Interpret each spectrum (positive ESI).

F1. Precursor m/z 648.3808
87.0444	13	C4H7O2+
89.0596	51	C4H9O2+
99.0427	11
111.0437	16	C6H7O2+
125.0595	8	C7H9O2+
129.0552	6	C6H9O3+
131.0698	8	C6H11O3+
133.0857	100	C6H13O3+
134.0903	6
155.0701	34	C8H11O3+
173.0798	6	C8H13O4+
177.1116	29	C8H17O4+
199.0980	6
239.1515	8
261.1323	11	C12H21O6+
287.1485	8	C14H23O6+
305.1613	9
337.1071	12	C20H17O5+
349.1843	7	C16H29O8+
631.3533	36	C28H55O15+ (loss of NH3)
632.3543	13
648.3754	8	precursor
C28H58NO15+; most likely C28H54O15 as [M+NH4]+. No structure assigned. RT 3.4 min.
Ranked candidates for C28H54O15 [M+NH4]+: 0.08 OCCOCCOCCOCCOCCOCCOC1COC2C(OCCOCCOCCOCCOCCO)COC12 (in silico); 0.05 O=C(O)CCCCC(=O)OCCOCCOCCOCCOCCOCCOCCOCCOCCOCCOCCO; 0.87 other

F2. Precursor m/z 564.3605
86.0969	8
87.0443	8	C4H7O2+
89.0593	49	C4H9O2+
117.0928	4
120.0812	7
133.0862	100	C6H13O3+
134.0878	6
136.0746	9
173.1293	4
177.1116	49	C8H17O4+
178.1196	4
201.1219	5
213.1242	4
215.1338	4
217.1223	4
221.1369	8	C10H21O5+
337.1068	5
403.0945	6
404.1000	7
405.0928	6
547.3312	14	C24H51O13+ (loss of NH3)
562.2162	4
Composition C24H54NO13+; not identified further. RT 3.3 min.

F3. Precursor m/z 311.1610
82.0666	2
83.0492	1	C5H7O+
101.0574	4
111.0546	7	C5H7N2O+
112.0389	9	C5H6NO2+
129.1031	2	C6H13N2O+
139.0379	2	C7H7O3+
147.0907	3	C9H11N2+
149.0663	3
175.0873	2	C10H11N2O+
181.0491	2	C9H9O4+
193.0975	28	C10H13N2O2+
194.0989	3
209.1284	13	C11H17N2O2+
210.1339	2
211.1078	32	C10H15N2O3+
212.0905	2	C10H14NO4+ (loss of C5H9NO)
212.1111	2
293.1508	11	C15H21N2O4+ (loss of H2O)
294.1516	2
309.1817	11
311.1602	100	precursor
Formula C15H22N2O5 ([M+H]+), rings plus double bonds: 6. No structure assigned. RT 2.7 min.

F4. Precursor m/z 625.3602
180.1016	7	C10H14NO2+
289.1554	3
301.1551	10	C17H21N2O3+
329.1489	5	C18H21N2O4+
343.1664	11	C19H23N2O4+
344.1731	32	C19H24N2O4+•
345.1772	7
393.9706	4
466.2328	3
468.2499	100	C26H34N3O5+
469.2531	31
470.2561	5
475.9930	3
477.9893	5
540.0081	13
541.0067	3
558.0156	5
593.3340	70	C33H45N4O6+ (loss of CH4O)
594.3370	27
595.3400	5
622.0284	99
623.0313	22
C34H49N4O7+; most likely C34H48N4O7 as [M+H]+. No structure assigned. RT 4.2 min.

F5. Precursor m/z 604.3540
87.0442	16	C4H7O2+
89.0592	64	C4H9O2+
99.0444	19	C5H7O2+
110.0723	10
111.0438	29	C6H7O2+
120.0803	8
129.0540	9	C6H9O3+
129.0984	11
131.0707	10	C6H11O3+
133.0853	100	C6H13O3+
151.0958	10	C6H15O4+
155.0691	30	C8H11O3+
173.0801	19	C8H13O4+
175.0980	8
177.1120	47	C8H17O4+
195.1241	13	C11H17NO2+•
261.1342	11	C12H21O6+
287.1471	11	C14H23O6+
305.1611	10
349.1822	9
587.3289	48	C26H51O14+ (loss of NH3)
588.3323	20
C26H54NO14+; most likely C26H50O14 as [M+NH4]+. No structure assigned. RT 3.3 min.

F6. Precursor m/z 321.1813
83.0855	21	C6H11+
108.0804	77	C7H10N+
109.0840	7
122.0955	4
126.0910	33	C7H12NO+
134.0969	7	C9H12N+
136.0754	84	C8H10NO+
137.0783	8
148.0762	4
150.0912	100	C9H12NO+
151.0953	9
166.0863	4
168.1020	79	C9H14NO2+
169.1050	5
178.0860	33	C10H12NO2+
179.0897	4
196.0964	23	C10H14NO3+
197.0984	3
233.1652	11	C14H21N2O+ (loss of C3H4O3)
261.1583	7	C15H21N2O2+ (loss of C2H4O2)
275.1750	7	C16H23N2O2+ (loss of CH2O2)
285.1593	4
C17H25N2O4+; most likely C17H24N2O4 as [M+H]+. No structure assigned. RT 4.0 min.

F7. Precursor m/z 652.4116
86.0944	5
87.0440	6	C4H7O2+
89.0591	53	C4H9O2+
131.0707	6	C6H11O3+
133.0854	100	C6H13O3+
134.0882	8
136.0788	6
164.0704	5	C9H10NO2+
175.0969	4	C8H15O4+
177.1120	46	C8H17O4+
178.1161	5
180.1025	6	C10H14NO2+
182.0831	8
221.1374	11	C10H21O5+
265.1644	8	C12H25O6+
337.1056	24
339.1435	5	C17H23O7+
591.3510	4
635.3880	19	C28H59O15+ (loss of NH3)
636.3863	7
650.2791	4
652.4100	16	precursor
Composition C28H62NO15+; not identified further. RT 3.5 min.

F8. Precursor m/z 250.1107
134.0463	43	C5H4N5+
152.0570	6
153.0570	5
165.0227	16	C6H5N4S+ (loss of C5H11N)
167.0261	5
182.0495	100	C6H8N5S+ (loss of C5H8)
183.0499	8
184.0408	4
187.0420	4
194.0488	4
250.1097	8	precursor
C11H16N5S+; most likely C11H15N5S as [M+H]+. No structure assigned. RT 4.5 min.
Ranked candidates for C11H15N5S [M+H]+: 0.34 N-(3-methylbut-2-enyl)-2-methylsulfanyl-7H-purin-6-amine, CSc1nc(NCC=C(C)C)c2[nH]cnc2n1; 0.66 other

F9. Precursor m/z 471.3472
121.1014	4	C9H13+
133.1007	4	C10H13+
135.1164	5	C10H15+
139.0743	3
149.0954	5	C10H13O+
149.1321	4	C11H17+
175.1488	4	C13H19+
177.1659	5
189.1621	6
215.1433	3	C15H19O+
217.1592	4	C15H21O+
223.0946	3
235.1710	10
236.1738	5
245.1885	4
263.1600	4
271.2036	3
317.2108	12	C20H29O3+
318.2102	3
407.3352	3
425.3418	6	C29H45O2+ (loss of CH2O2)
471.3469	100	precursor
Level 2: enoxolone | C30H46O4 | [M+H]+ | C12C(=O)C=C3C4CC(C)(C(=O)O)CCC4(C)CCC3(C)C1(C)CCC1C(C)(C)C(O)CCC12C The spectrum does not separate it from CC1(C(=O)O)CCC2(C)CCC3(C)C(=C2C1)CC(=O)C1C2(C)CCC(O)C(C)(C)C2CCC13C. RT 6.9 min.

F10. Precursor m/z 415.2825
105.0693	13	C8H9+
107.0858	21	C8H11+
109.1011	26	C8H13+
121.1012	22	C9H13+
133.1018	15	C10H13+
135.1171	42	C10H15+
147.1165	33	C11H15+
149.1327	21	C11H17+
159.1157	17	C12H15+
161.1330	32	C12H17+
175.1511	13
201.1645	20	C15H21+
215.1804	19	C16H23+
221.1532	14	C14H21O2+
247.1688	12	C16H23O2+
261.1856	17	C17H25O2+
275.2046	15
339.2695	15	C24H35O+ (loss of H5NaO3)
357.2793	100	C24H37O2+ (loss of H3NaO2)
358.2850	28
413.2659	62
415.2828	27	precursor
Level 2: Deoxycholic acid | C24H40O4 | [M+Na]+ | CC(CCC(=O)O)C1CCC2C3CCC4CC(O)CCC4(C)C3CC(O)C12C The isomer ChenoDeoxyCholic acid (CC(CCC(=O)O)C1CCC2C3C(O)CC4CC(O)CCC4(C)C3CCC12C) fits about as well. RT 5.6 min.

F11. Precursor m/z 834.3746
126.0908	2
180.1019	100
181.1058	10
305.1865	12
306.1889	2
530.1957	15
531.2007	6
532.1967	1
Not annotated. RT 4.3 min.

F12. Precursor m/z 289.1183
93.0703	5	C7H9+
97.0648	3
109.0671	6
116.0723	5
120.0794	3
123.0446	7	C7H7O2+
123.0783	3
135.0434	4	C8H7O2+
147.0464	3
187.0853	7	C11H11N2O+
187.1464	3
201.1142	3
211.1000	4
215.0807	3
229.0980	100	C13H13N2O2+ (loss of C2H4O2)
230.1055	52	C13H14N2O2+•
231.1093	6
243.1154	7
244.1201	10
245.1322	7
271.1146	6
289.1184	27	precursor
C15H17N2O4+; most likely C15H16N2O4 as [M+H]+. No structure assigned. RT 3.2 min.

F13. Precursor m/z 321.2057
97.0647	20
105.0692	24	C8H9+
107.0846	20	C8H11+
117.0699	82	C9H9+
119.0860	24	C9H11+
129.0707	27
131.0856	22	C10H11+
133.1005	24	C10H13+
143.0849	83	C11H11+
147.1173	28	C11H15+
157.1013	55	C12H13+
159.1163	94	C12H15+
183.1172	38
197.1322	29
199.1475	100	C15H19+
211.1467	25	C16H19+
215.1427	21	C15H19O+
229.1956	27	C17H25+ (loss of C2H4O4)
239.1796	82	C18H23+ (loss of CH6O4)
240.1826	23
257.1888	79	C18H25O+ (loss of CH2O2 + H2O)
285.1840	24	C19H25O2+ (loss of 2 H2O)
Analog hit: 8-hydroxy-4-(propan-2-ylidene)-10-oxatricyclo[7.2.1.01,5]dodecane-8-carboxylic acid | CC(C)=C1CCC23COC(C2)C(O)(C(=O)O)CCC13 | [M+H]+ | delta +54.0470 | +C4H6. Likely C19H28O4, observed as [M+H]+. The link is tentative. RT 4.3 min.

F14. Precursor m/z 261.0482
69.0446	5	C3H5N2+
70.9939	5
86.0044	8
113.0171	100	C4H5N2S+
114.0175	8
115.0123	7
120.0783	7
123.0818	5
138.0124	54	C5H4N3S+
139.0128	7
155.0384	92	C5H7N4S+
156.0436	10
259.1446	5
Composition C8H13N4O2S2+; not identified further. RT 2.2 min.

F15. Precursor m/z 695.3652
112.1105	1
165.0552	1
221.1277	1	C12H17N2O2+
222.1125	31	C12H16NO3+
223.1172	4
236.1277	1
293.1859	14	C16H25N2O3+
294.1899	3
457.2328	3	C25H33N2O6+
458.2372	1
474.2607	2
475.2611	1
513.3047	2
514.3080	1
531.3174	4	C28H43N4O6+
532.3226	1
677.3545	1
678.3467	1
693.3421	1
695.3652	100	precursor
C37H51N4O9+; most likely C37H50N4O9 as [M+H]+. No structure assigned. RT 3.3 min.
Ranked candidates for C37H50N4O9 [M+H]+: 0.19 NCCCN(CCCCN(CCCNC(=O)CCc1ccc(O)c(O)c1)C(=O)CCc1ccc(O)c(O)c1)C(=O)CCc1ccc(O)c(O)c1; 0.19 O=C(CCc1ccc(O)c(O)c1)NCCCNCCCCN(CCCNC(=O)CCc1ccc(O)c(O)c1)C(=O)CCc1ccc(O)c(O)c1 (in silico); 0.62 other

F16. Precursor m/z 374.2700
81.0693	5	C6H9+
93.0690	4	C7H9+
95.0848	7	C7H11+
107.0474	6
107.0890	4
109.0649	5	C7H9O+
109.1019	4	C8H13+
119.0864	4	C9H11+
121.1002	9	C9H13+
123.0449	100	C7H7O2+
124.0468	9
137.0583	4
145.0654	5	C10H9O+
149.0595	12	C9H9O2+
149.0958	6	C10H13O+
149.1347	7
161.1317	5	C12H17+
163.0736	17
177.0900	9	C11H13O2+
187.1485	7	C14H19+
301.1799	8	C19H25O3+ (loss of C4H11N)
374.2693	38	precursor
Composition C23H36NO3+; not identified further. RT 6.5 min.

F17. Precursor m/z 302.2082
75.0546	6	C2H7N2O+
84.0813	5	C5H10N+
86.0961	87	C5H12N+
87.1003	5
93.0701	6	C7H9+
110.0706	6	C5H8N3+
112.0865	7	C5H10N3+
116.0680	10
120.0816	10	C8H10N+
132.0861	5
134.0564	6	C3H8N3O3+
143.1186	100	C7H15N2O+
144.1227	8
156.0775	5	C6H10N3O2+
160.0770	8
170.0967	5	C12H12N+
180.1008	15
188.0642	6
202.1090	7
214.1239	5
241.0986	5
272.1167	9
C14H28N3O4+; most likely C14H27N3O4 as [M+H]+. No structure assigned. RT 3.1 min.
Ranked candidates for C14H27N3O4 [M+H]+: 0.07 Gly-Ile-Ile, CCC(C)C(NC(=O)C(NC(=O)CN)C(C)CC)C(=O)O; 0.04 Gly-Leu-Ile, CCC(C)C(NC(=O)C(CC(C)C)NC(=O)CN)C(=O)O; 0.03 Gly-Ile-Leu, CCC(C)C(NC(=O)CN)C(=O)NC(CC(C)C)C(=O)O; 0.86 other

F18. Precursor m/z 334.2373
86.0962	26	C5H12N+
97.0624	3
101.0593	3	C5H9O2+
105.0326	3	C7H5O+
107.0865	3
112.0758	8	C6H10NO+
121.1000	3	C9H13+
123.0431	23	C7H7O2+
123.0794	4	C8H11O+
140.1085	2
149.0592	31	C9H9O2+
150.0655	4
154.1315	2
199.1490	3	C15H19+
249.1491	2	C15H21O3+ (loss of C5H11N)
255.2034	2
334.2375	100	precursor
C20H32NO3+; most likely C20H31NO3 as [M+H]+. No structure assigned. RT 5.8 min.
Ranked candidates for C20H31NO3 [M+H]+: 0.22 O=C(CCCCCCCCc1ccc(O)c(O)c1)N1CCCCC1 (in silico); 0.78 other

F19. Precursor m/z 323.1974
95.0856	9	C7H11+
108.0801	82	C7H10N+
109.0847	6
110.0963	3
120.0806	5	C8H10N+
121.0871	6
124.0759	14	C7H10NO+
138.0923	22
150.0900	4
156.1023	14	C8H14NO2+
162.0928	5
166.0865	18	C9H12NO2+
167.0922	6
168.1024	42	C9H14NO2+
169.1060	3
180.1020	100	C10H14NO2+
181.1035	11
198.1141	3
218.1206	6
232.1320	3
245.1655	25	C15H21N2O+ (loss of C2H6O3)
305.1851	6	C17H25N2O3+ (loss of H2O)
Tentative composition C17H27N2O4+. RT 3.8 min.

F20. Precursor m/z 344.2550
72.0821	15
84.0818	8
86.0962	100	C5H12N+
105.0331	17	C7H5O+
110.0678	9
112.0854	11
120.0798	10	C8H10N+
129.1022	15	C6H13N2O+
132.1003	9
136.0729	8
146.0602	10	C9H8NO+
163.0744	11	C10H11O2+
180.1014	18	C10H14NO2+
185.1650	23	C10H21N2O+
187.1460	12
199.1816	11
200.1645	10	C11H22NO2+
224.1361	7
245.1906	8
265.0838	9
267.0635	9
296.1287	7
Composition C17H34N3O4+; not identified further. RT 3.1 min.
Ranked candidates for C17H33N3O4 [M+H]+: 0.10 Leu-Val-Ile, CCC(C)C(NC(=O)C(NC(=O)C(N)CC(C)C)C(C)C)C(=O)O; 0.04 Ile-Val-Ile, CCC(C)C(N)C(=O)NC(C(=O)NC(C(=O)O)C(C)CC)C(C)C; 0.86 other

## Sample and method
Species: Homo sapiens
Acquired on: maXis
Preparation in this study: Fecal extracts analysed by C18 reversed-phase UHPLC with positive-mode LC-MS/MS on a Bruker maXis Impact.
Sample: treatment: baseline before ketone supplementation; time: baseline; method: C18 RP-UHPLC, positive mode, Bruker maXis Impact; material: feces
Dataset: OSU - STAK - Human Fecal Samples - Ketone Supplementation
